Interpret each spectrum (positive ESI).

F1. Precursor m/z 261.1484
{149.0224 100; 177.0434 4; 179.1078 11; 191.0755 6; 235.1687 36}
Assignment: Ion formula C16H21O3+; adduct and structure open. Elutes at 306 s.
Peak formulas, by exact mass: 149.0224 C8H5O3+
Chance of each structure for C16H22O4 [M+H-H2O]+: Dibutyl phthalate, CCCCOC(=O)c1ccccc1C(=O)OCCCC 26% | none of these 74%

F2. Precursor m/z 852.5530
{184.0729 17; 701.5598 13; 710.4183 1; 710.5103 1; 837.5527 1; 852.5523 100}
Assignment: [M+H]+ of PC 42:11, C50H78NO8P (rule-based lipid annotation). Elutes at 310 s.
Peak formulas, by exact mass: 852.5523 C50H79NO8P+ precursor | 710.4183 C41H61NO7P+ | 184.0729 C5H15NO4P+

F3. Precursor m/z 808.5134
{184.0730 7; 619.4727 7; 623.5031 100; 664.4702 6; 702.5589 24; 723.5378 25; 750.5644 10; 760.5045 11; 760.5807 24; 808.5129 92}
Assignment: Fragments are those of a phosphatidylserine. Mass fits PS 38:6, C44H74NO10P, as [M+H]+. Elutes at 312 s.
Peak formulas, by exact mass: 808.5129 C44H75NO10P+ precursor | 664.4702 C38H67NO6P+

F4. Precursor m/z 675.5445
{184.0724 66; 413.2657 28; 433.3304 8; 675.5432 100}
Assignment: Level 3: SM 32:1;O2 | C37H75N2O6P | [M+H]+. Elutes at 302 s.
Peak formulas, by exact mass: 675.5432 C37H76N2O6P+ precursor | 184.0724 C5H15NO4P+

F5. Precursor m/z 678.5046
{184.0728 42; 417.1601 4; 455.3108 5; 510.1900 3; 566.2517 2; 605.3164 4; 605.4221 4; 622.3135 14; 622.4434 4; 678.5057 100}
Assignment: [M+H]+ of PC 28:0, C36H72NO8P (rule-based lipid annotation). Sum composition; the individual chains are not resolved. Elutes at 307 s.
Peak formulas, by exact mass: 678.5057 C36H73NO8P+ precursor | 622.4434 C32H65NO8P+ (loss of C4H8) | 455.3108 C22H48O7P+ | 184.0728 C5H15NO4P+

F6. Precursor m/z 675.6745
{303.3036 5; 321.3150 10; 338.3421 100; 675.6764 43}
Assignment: Ion formula C44H87N2O2+; adduct and structure open. Elutes at 267 s.
Peak formulas, by exact mass: 675.6764 C44H87N2O2+ precursor | 338.3421 C22H44NO+ | 321.3150 C22H41O+ | 303.3036 C22H39+

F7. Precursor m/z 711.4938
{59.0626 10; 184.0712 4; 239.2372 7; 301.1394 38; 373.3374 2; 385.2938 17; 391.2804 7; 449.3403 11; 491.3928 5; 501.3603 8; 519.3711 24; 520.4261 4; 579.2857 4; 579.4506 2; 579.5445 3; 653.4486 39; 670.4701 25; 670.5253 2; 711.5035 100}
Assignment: No confident match or formula. Elutes at 305 s.

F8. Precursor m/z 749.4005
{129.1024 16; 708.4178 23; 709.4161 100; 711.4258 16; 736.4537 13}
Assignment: No confident match or formula. Elutes at 282 s.

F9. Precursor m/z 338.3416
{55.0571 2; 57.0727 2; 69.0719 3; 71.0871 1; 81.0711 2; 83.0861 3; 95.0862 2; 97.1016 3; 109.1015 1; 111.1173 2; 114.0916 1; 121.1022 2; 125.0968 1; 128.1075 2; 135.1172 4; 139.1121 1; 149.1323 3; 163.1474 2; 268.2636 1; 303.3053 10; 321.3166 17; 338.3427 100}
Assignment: Ion formula C22H44NO+; adduct and structure open. Elutes at 270 s.
Peak formulas, by exact mass: 338.3427 C22H44NO+ precursor | 321.3166 C22H41O+ (loss of NH3) | 303.3053 C22H39+ (loss of H2O + NH3) | 268.2636 C17H34NO+ (loss of C5H10) | 163.1474 C12H19+ | 149.1323 C11H17+ | 139.1121 C9H15O+ | 135.1172 C10H15+ | 128.1075 C7H14NO+ | 125.0968 C8H13O+ | 114.0916 C6H12NO+ | 111.1173 C8H15+ | 109.1015 C8H13+ | 97.1016 C7H13+ | 95.0862 C7H11+ | 83.0861 C6H11+

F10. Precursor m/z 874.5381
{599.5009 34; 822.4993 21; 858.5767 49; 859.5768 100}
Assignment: No confident match or formula. Elutes at 315 s.

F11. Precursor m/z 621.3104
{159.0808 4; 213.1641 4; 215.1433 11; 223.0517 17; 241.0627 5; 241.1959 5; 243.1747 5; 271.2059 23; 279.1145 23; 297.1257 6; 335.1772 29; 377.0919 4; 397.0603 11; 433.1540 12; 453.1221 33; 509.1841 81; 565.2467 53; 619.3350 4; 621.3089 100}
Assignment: Likely formula C33H50O7P2 ([M+H]+, ion C33H51O7P2+). Likely class: Benzene and substituted derivatives. Elutes at 283 s.
Peak formulas, by exact mass: 621.3089 C33H51O7P2+ precursor | 565.2467 C29H43O7P2+ (loss of C4H8) | 509.1841 C25H35O7P2+ | 453.1221 C21H27O7P2+ | 433.1540 C19H31O7P2+ | 397.0603 C17H19O7P2+ | 377.0919 C15H23O7P2+ | 335.1772 C19H28O3P+ | 279.1145 C15H20O3P+ | 271.2059 C19H27O+ | 243.1747 C17H23O+ | 241.1959 C18H25+ | 241.0627 C11H14O4P+ | 223.0517 C11H12O3P+ | 215.1433 C15H19O+ | 213.1641 C16H21+ | 159.0808 C11H11O+
Chance of each structure for C33H50O7P2 [M+H]+: CC(C)(C)c1ccc(OP2OCC3(CO2)COP(=O)(Oc2ccc(C(C)(C)C)cc2C(C)(C)C)OC3)c(C(C)(C)C)c1 30% | CC(C)(C)c1ccc(OP2(=O)OCC3(CO2)COP(=O)(c2ccc(C(C)(C)C)cc2C(C)(C)C)OC3)c(C(C)(C)C)c1 (in silico) 4% | none of these 66%

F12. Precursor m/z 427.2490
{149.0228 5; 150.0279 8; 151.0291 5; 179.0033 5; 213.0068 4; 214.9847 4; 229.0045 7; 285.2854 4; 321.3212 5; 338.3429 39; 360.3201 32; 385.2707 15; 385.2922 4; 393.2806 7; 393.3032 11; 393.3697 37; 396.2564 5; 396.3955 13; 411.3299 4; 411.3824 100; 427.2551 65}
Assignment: No annotation. Elutes at 271 s.

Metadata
Species: Mus musculus
Material: retinal tissue
Time: 1 year old
Genotype: Abca1/Abcg1 double knockout, rod specific
Data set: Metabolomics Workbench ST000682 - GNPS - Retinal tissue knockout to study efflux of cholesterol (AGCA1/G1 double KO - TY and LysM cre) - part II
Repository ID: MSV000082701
